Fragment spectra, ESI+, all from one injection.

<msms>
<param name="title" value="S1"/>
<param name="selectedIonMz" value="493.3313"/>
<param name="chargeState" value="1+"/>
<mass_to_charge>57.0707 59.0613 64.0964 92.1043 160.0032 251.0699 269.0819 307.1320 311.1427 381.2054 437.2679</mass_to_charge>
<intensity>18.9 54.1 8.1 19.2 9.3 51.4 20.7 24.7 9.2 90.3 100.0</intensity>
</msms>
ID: Not annotated. RT 2.0 min. CE 30.

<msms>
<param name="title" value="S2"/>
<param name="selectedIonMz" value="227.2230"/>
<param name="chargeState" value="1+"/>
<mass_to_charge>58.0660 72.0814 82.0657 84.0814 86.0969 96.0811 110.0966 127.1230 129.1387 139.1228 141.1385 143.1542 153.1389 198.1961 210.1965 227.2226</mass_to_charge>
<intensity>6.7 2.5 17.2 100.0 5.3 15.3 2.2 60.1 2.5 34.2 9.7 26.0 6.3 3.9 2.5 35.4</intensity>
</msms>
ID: Likely formula C12H26N4 ([M+H]+, ion C12H27N4+). Estimated probability 0.99. RT 2.1 min. CE 30.
Possible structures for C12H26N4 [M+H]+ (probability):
  1,5,9,13-tetrazacyclohexadec-13-ene, C1=NCCCNCCCNCCCNCC1: 0.28
  2-[4-(1,3-diazinan-2-yl)butyl]-1,3-diazinane, C1CNC(CCCCC2NCCCN2)NC1: 0.06
  1,4,8,11-tetrazabicyclo[6.6.2]hexadecane, C1CNCCN2CCCNCCN(C1)CC2: 0.05
  1-[4-(1,3-diazinan-2-yl)butyl]-1,3-diazinane, C1CNC(CCCCN2CCCNC2)NC1: 0.03
  not listed: 0.58
Peak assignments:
  227.2226 C12H27N4+ precursor
  153.1389 C9H17N2+ (loss of C3H10N2)
  143.1542 C8H19N2+ (loss of C4H8N2)
  141.1385 C8H17N2+ (loss of C4H10N2)
  139.1228 C8H15N2+ (loss of C4H12N2)
  127.1230 C7H15N2+
  96.0811 C6H10N+
  86.0969 C5H12N+
  84.0814 C5H10N+
  82.0657 C5H8N+
  58.0660 C3H8N+

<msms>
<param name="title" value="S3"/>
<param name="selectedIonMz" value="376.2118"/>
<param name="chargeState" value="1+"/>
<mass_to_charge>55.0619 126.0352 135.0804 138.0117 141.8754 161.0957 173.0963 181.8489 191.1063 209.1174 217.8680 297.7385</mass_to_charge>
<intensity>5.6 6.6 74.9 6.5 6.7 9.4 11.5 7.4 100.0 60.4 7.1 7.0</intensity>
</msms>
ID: Neutral formula C21H26O5 ([M+NH4]+); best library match Bisphenol A (2,3-dihydroxypropyl) glycidyl ether, SMILES CC(C)(c1ccc(OCC(O)CO)cc1)c1ccc(OCC2CO2)cc1. RT 1.9 min. CE 30.
Peak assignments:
  209.1174 C12H17O3+ (piece *C(C)(C)c1ccc(OCC(O)CO)cc1)
  191.1063 C12H15O2+ (piece *C(C)(C)c1ccc(OCC2CO2)cc1)
  173.0963 C12H13O+
  161.0957 C11H13O+
  135.0804 C9H11O+

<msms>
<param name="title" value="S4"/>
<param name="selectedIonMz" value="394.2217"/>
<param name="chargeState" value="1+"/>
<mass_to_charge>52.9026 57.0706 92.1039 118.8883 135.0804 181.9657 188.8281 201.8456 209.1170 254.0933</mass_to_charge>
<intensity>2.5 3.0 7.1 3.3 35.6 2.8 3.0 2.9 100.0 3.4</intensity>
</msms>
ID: C21H28O6, seen as [M+NH4]+; assigned to Bisphenol A bis(2,3-dihydroxypropyl) ether, CC(C)(c1ccc(OCC(O)CO)cc1)c1ccc(OCC(O)CO)cc1. Class: Benzene and substituted derivatives. Estimated probability 0.93. RT 2.0 min. CE 30.
Possible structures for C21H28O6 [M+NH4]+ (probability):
  Bisphenol A bis(2,3-dihydroxypropyl) ether, CC(C)(c1ccc(OCC(O)CO)cc1)c1ccc(OCC(O)CO)cc1: 0.93
  not listed: 0.07
Peak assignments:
  209.1170 C12H17O3+ (piece *C(C)(C)c1ccc(OCC(O)CO)cc1)
  135.0804 C9H11O+

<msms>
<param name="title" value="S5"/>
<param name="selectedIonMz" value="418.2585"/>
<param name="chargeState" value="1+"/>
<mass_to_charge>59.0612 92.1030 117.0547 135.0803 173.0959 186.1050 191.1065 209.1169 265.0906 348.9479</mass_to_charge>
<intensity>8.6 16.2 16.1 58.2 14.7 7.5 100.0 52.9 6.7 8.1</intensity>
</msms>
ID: Likely formula C24H32O5 ([M+NH4]+, ion C24H36NO5+). Class: Benzene and substituted derivatives. Estimated probability 0.98. RT 2.1 min. CE 30.
Possible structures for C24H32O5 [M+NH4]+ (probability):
  CCCOCC(O)COc1ccc(C(C)(C)c2ccc(OCC3CO3)cc2)cc1: 0.27
  CC(C)OCC(O)COc1ccc(C(C)(C)c2ccc(OCC3CO3)cc2)cc1 (in silico): 0.16
  not listed: 0.57
Peak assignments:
  209.1169 C12H17O3+
  191.1065 C12H15O2+
  173.0959 C12H13O+
  135.0803 C9H11O+
  117.0547 C5H9O3+

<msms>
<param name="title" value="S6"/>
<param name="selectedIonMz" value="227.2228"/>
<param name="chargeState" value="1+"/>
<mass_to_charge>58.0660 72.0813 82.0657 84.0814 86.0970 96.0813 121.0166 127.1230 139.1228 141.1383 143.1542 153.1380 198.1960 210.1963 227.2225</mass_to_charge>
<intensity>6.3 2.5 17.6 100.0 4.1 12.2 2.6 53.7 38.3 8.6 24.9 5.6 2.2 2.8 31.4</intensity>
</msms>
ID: Likely formula C12H26N4 ([M+H]+, ion C12H27N4+). Estimated probability 0.99. RT 2.0 min. CE 30.
Possible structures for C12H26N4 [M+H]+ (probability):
  1,5,9,13-tetrazacyclohexadec-13-ene, C1=NCCCNCCCNCCCNCC1: 0.28
  2-[4-(1,3-diazinan-2-yl)butyl]-1,3-diazinane, C1CNC(CCCCC2NCCCN2)NC1: 0.06
  1,4,8,11-tetrazabicyclo[6.6.2]hexadecane, C1CNCCN2CCCNCCN(C1)CC2: 0.05
  1-[4-(1,3-diazinan-2-yl)butyl]-1,3-diazinane, C1CNC(CCCCN2CCCNC2)NC1: 0.03
  not listed: 0.58
Peak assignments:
  227.2225 C12H27N4+ precursor
  143.1542 C8H19N2+ (loss of C4H8N2)
  141.1383 C8H17N2+ (loss of C4H10N2)
  139.1228 C8H15N2+ (loss of C4H12N2)
  127.1230 C7H15N2+
  96.0813 C6H10N+
  86.0970 C5H12N+
  84.0814 C5H10N+
  82.0657 C5H8N+
  58.0660 C3H8N+

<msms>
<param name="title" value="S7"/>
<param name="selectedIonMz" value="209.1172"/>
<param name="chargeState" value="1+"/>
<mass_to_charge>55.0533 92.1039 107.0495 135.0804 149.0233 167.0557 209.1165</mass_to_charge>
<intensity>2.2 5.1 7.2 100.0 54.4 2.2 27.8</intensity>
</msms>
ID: Composition C12H17O3+; not identified further. Possibly formed in the source. Estimated probability 0.99. RT 1.9 min. CE 30.
Peak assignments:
  209.1165 C12H17O3+ precursor
  135.0804 C9H11O+ (loss of C3H6O2)
  107.0495 C7H7O+

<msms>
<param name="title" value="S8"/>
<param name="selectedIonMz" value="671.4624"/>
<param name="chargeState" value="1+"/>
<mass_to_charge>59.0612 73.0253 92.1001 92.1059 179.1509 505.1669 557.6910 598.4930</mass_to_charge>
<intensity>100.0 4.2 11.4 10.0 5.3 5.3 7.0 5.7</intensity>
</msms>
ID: Unknown. RT 2.1 min. CE 30.

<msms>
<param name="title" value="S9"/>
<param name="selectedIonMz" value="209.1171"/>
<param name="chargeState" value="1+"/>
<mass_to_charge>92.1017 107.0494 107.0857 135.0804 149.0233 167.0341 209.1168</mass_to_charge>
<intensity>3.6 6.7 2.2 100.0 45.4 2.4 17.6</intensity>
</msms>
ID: Composition C12H17O3+; not identified further. Possibly formed in the source. Estimated probability 0.99. RT 2.1 min. CE 30.
Peak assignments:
  209.1168 C12H17O3+ precursor
  135.0804 C9H11O+ (loss of C3H6O2)
  107.0494 C7H7O+

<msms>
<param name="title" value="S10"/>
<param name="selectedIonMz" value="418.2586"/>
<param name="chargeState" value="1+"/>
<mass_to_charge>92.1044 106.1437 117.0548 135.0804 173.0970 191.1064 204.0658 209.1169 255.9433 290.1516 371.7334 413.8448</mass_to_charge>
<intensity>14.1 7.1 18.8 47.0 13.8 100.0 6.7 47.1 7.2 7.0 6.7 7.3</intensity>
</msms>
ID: Likely formula C24H32O5 ([M+NH4]+, ion C24H36NO5+). Class: Benzene and substituted derivatives. Estimated probability 0.98. RT 2.0 min. CE 30.
Possible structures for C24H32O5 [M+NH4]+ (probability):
  CCCOCC(O)COc1ccc(C(C)(C)c2ccc(OCC3CO3)cc2)cc1: 0.27
  CC(C)OCC(O)COc1ccc(C(C)(C)c2ccc(OCC3CO3)cc2)cc1 (in silico): 0.16
  not listed: 0.57
Peak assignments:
  209.1169 C12H17O3+
  204.0658 C11H10NO3+
  191.1064 C12H15O2+
  173.0970 C12H13O+
  135.0804 C9H11O+
  117.0548 C5H9O3+

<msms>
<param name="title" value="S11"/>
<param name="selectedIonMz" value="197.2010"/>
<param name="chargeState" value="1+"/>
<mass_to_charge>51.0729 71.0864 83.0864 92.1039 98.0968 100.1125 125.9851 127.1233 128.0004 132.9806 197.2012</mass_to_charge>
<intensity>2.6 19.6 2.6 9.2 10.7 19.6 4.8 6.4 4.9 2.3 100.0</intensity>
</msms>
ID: Composition C12H25N2+; not identified further. Estimated probability 0.99. RT 2.1 min. CE 30.
Peak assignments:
  197.2012 C12H25N2+ precursor
  127.1233 C7H15N2+ (loss of C5H10)
  100.1125 C6H14N+ (loss of C6H11N)
  98.0968 C6H12N+ (loss of C6H13N)
  83.0864 C6H11+
  71.0864 C5H11+

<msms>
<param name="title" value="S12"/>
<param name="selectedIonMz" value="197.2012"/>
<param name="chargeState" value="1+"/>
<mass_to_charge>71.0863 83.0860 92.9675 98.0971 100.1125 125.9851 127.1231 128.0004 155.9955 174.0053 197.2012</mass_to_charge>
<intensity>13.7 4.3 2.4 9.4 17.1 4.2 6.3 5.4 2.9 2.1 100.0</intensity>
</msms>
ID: Composition C12H25N2+; not identified further. Estimated probability 0.99. RT 2.2 min. CE 30.
Peak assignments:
  197.2012 C12H25N2+ precursor
  127.1231 C7H15N2+ (loss of C5H10)
  100.1125 C6H14N+ (loss of C6H11N)
  98.0971 C6H12N+ (loss of C6H13N)
  83.0860 C6H11+
  71.0863 C5H11+

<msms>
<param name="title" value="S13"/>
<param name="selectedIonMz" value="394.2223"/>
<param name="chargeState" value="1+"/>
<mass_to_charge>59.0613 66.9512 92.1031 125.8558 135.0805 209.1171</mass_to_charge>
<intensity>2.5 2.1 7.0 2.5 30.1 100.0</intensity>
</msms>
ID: C21H28O6, seen as [M+NH4]+; assigned to Bisphenol A bis(2,3-dihydroxypropyl) ether, CC(C)(c1ccc(OCC(O)CO)cc1)c1ccc(OCC(O)CO)cc1. Class: Benzene and substituted derivatives. Estimated probability 0.93. RT 2.2 min. CE 30.
Possible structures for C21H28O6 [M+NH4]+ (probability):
  Bisphenol A bis(2,3-dihydroxypropyl) ether, CC(C)(c1ccc(OCC(O)CO)cc1)c1ccc(OCC(O)CO)cc1: 0.93
  not listed: 0.07
Peak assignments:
  209.1171 C12H17O3+ (piece *C(C)(C)c1ccc(OCC(O)CO)cc1)
  135.0805 C9H11O+

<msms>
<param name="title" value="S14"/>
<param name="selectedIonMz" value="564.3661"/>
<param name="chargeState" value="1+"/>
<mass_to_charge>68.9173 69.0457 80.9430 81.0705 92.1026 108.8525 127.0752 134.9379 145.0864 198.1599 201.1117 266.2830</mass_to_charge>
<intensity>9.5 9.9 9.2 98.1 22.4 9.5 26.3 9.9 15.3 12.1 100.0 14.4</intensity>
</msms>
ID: Composition C28H55NO8P+; not identified further. Class: Glycerophospholipids. Estimated probability 0.96. RT 1.9 min. CE 30.
Peak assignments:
  201.1117 C10H17O4+
  145.0864 C7H13O3+
  127.0752 C7H11O2+
  81.0705 C6H9+

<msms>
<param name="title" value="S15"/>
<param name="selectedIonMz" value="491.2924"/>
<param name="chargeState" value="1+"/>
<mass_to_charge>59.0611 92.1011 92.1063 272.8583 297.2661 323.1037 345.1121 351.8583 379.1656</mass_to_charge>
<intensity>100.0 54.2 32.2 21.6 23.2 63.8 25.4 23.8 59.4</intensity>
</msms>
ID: Not annotated. RT 1.9 min. CE 30.

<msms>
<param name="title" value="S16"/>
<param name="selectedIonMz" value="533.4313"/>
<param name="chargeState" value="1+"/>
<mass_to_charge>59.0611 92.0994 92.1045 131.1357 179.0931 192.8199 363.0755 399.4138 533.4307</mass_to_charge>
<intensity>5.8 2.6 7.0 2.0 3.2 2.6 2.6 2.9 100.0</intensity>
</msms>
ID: Unknown. RT 1.9 min. CE 30.

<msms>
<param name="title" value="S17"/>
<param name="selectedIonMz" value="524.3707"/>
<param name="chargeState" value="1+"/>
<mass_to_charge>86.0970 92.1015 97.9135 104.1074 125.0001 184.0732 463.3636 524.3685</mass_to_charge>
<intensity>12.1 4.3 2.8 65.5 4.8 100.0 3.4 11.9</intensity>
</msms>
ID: Lipid: LPC 18:0 (C26H54NO7P, [M+H]+). RT 2.1 min. CE 30.
Peak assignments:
  524.3685 C26H55NO7P+ precursor
  184.0732 C5H15NO4P+
  125.0001 C2H6O4P+
  104.1074 C5H14NO+
  86.0970 C5H12N+

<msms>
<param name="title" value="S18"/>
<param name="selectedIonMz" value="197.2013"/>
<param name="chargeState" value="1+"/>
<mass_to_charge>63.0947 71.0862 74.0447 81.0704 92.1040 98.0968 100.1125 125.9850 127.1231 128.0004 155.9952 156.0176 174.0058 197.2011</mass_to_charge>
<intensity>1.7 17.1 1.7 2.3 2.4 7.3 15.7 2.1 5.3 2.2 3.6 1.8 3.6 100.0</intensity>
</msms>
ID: Composition C12H25N2+; not identified further. Estimated probability 0.99. RT 1.9 min. CE 30.
Peak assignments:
  197.2011 C12H25N2+ precursor
  127.1231 C7H15N2+ (loss of C5H10)
  100.1125 C6H14N+ (loss of C6H11N)
  98.0968 C6H12N+ (loss of C6H13N)
  81.0704 C6H9+
  71.0862 C5H11+

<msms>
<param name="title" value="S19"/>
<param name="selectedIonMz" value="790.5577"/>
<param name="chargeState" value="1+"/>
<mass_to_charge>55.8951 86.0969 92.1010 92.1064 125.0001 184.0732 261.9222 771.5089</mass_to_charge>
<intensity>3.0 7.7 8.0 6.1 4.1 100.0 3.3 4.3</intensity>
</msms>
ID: Likely formula C42H80NO10P ([M+H]+, ion C42H81NO10P+). Class: Glycerophospholipids. Estimated probability 0.92. RT 2.1 min. CE 30.
Peak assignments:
  184.0732 C5H15NO4P+
  125.0001 C2H6O4P+
  86.0969 C5H12N+

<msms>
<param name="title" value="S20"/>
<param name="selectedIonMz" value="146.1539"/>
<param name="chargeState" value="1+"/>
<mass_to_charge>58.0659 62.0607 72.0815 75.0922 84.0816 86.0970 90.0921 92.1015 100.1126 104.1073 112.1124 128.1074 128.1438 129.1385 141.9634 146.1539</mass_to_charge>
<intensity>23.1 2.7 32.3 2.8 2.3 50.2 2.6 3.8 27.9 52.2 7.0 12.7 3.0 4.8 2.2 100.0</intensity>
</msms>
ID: Likely formula C8H19NO ([M+H]+, ion C8H20NO+). Class: Organonitrogen compounds. Estimated probability 0.89. RT 2.1 min. CE 30.
Possible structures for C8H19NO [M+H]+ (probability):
  N-ethyl-N-propylpropan-1-amine oxide, CCC[N+]([O-])(CC)CCC: 0.31
  CCCC[N+](C)([O-])CCC (in silico): 0.06
  not listed: 0.63
Peak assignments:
  146.1539 C8H20NO+ precursor
  128.1438 C8H18N+ (loss of H2O)
  112.1124 C7H14N+ (loss of CH6O)
  104.1073 C5H14NO+ (loss of C3H6)
  100.1126 C6H14N+ (loss of C2H6O)
  90.0921 C4H12NO+ (loss of C4H8)
  86.0970 C5H12N+ (loss of C3H8O)
  84.0816 C5H10N+ (loss of C3H10O)
  72.0815 C4H10N+ (loss of C4H10O)
  62.0607 C2H8NO+ (loss of C6H12)
  58.0659 C3H8N+ (loss of C5H12O)

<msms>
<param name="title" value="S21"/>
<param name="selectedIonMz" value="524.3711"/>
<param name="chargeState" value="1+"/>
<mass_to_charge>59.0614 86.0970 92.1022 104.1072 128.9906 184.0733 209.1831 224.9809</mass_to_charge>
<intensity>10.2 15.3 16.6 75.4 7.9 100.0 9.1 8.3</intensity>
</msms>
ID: Fragments are those of a lysophosphatidylcholine. Mass fits LPC 18:0, C26H54NO7P, as [M+H]+. RT 2.2 min. CE 30.
Peak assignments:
  184.0733 C5H15NO4P+
  104.1072 C5H14NO+
  86.0970 C5H12N+

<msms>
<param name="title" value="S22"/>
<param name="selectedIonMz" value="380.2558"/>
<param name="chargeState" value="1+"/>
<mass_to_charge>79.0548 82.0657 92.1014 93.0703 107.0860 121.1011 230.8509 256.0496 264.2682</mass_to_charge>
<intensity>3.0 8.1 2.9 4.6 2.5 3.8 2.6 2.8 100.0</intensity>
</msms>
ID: [M+H]+ of SPBP 18:1;O2, C18H38NO5P; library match, given at the level the spectrum supports. Class: sphingoid base phosphate. RT 1.9 min. CE 30.
Peak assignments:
  121.1011 C9H13+
  107.0860 C8H11+
  93.0703 C7H9+
  82.0657 C5H8N+
  79.0548 C6H7+

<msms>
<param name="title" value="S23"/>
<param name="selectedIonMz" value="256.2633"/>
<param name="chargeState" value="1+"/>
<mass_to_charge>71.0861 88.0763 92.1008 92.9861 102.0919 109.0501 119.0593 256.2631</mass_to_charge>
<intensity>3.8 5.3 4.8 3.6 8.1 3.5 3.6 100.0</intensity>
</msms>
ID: Composition C16H34NO+; not identified further. Estimated probability 0.96. RT 2.2 min. CE 30.
Possible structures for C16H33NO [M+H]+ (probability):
  N-(9-methyldecyl)pentanamide, CCCCC(=O)NCCCCCCCCC(C)C: 0.20
  Palmitamide, CCCCCCCCCCCCCCCC(N)=O: 0.12
  4-Dodecylmorpholine, CCCCCCCCCCCCN1CCOCC1: 0.10
  N-tetradecylacetamide, CCCCCCCCCCCCCCNC(C)=O: 0.05
  not listed: 0.53
Peak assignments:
  256.2631 C16H34NO+ precursor
  102.0919 C5H12NO+
  88.0763 C4H10NO+
  71.0861 C5H11+

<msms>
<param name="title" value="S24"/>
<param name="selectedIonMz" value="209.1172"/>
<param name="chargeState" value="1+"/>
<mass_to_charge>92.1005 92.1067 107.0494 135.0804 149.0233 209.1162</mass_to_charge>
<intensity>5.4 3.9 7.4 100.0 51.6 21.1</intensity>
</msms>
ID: Composition C12H17O3+; not identified further. Possibly formed in the source. Estimated probability 0.99. RT 2.2 min. CE 30.
Peak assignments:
  209.1162 C12H17O3+ precursor
  135.0804 C9H11O+ (loss of C3H6O2)
  107.0494 C7H7O+

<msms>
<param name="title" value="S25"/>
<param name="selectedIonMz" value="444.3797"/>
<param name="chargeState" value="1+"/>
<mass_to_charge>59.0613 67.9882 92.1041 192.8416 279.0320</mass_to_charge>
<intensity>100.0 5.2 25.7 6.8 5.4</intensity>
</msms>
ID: Not annotated. RT 2.2 min. CE 30.

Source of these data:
Species: Homo sapiens
MS platform: Thermo Q Exactive Orbitrap
Method: lipidomics, positive mode
Material: cultured CD34+-derived reticulocytes
Extract: MeOH:MeCN:H2O (5:3:2)
Project: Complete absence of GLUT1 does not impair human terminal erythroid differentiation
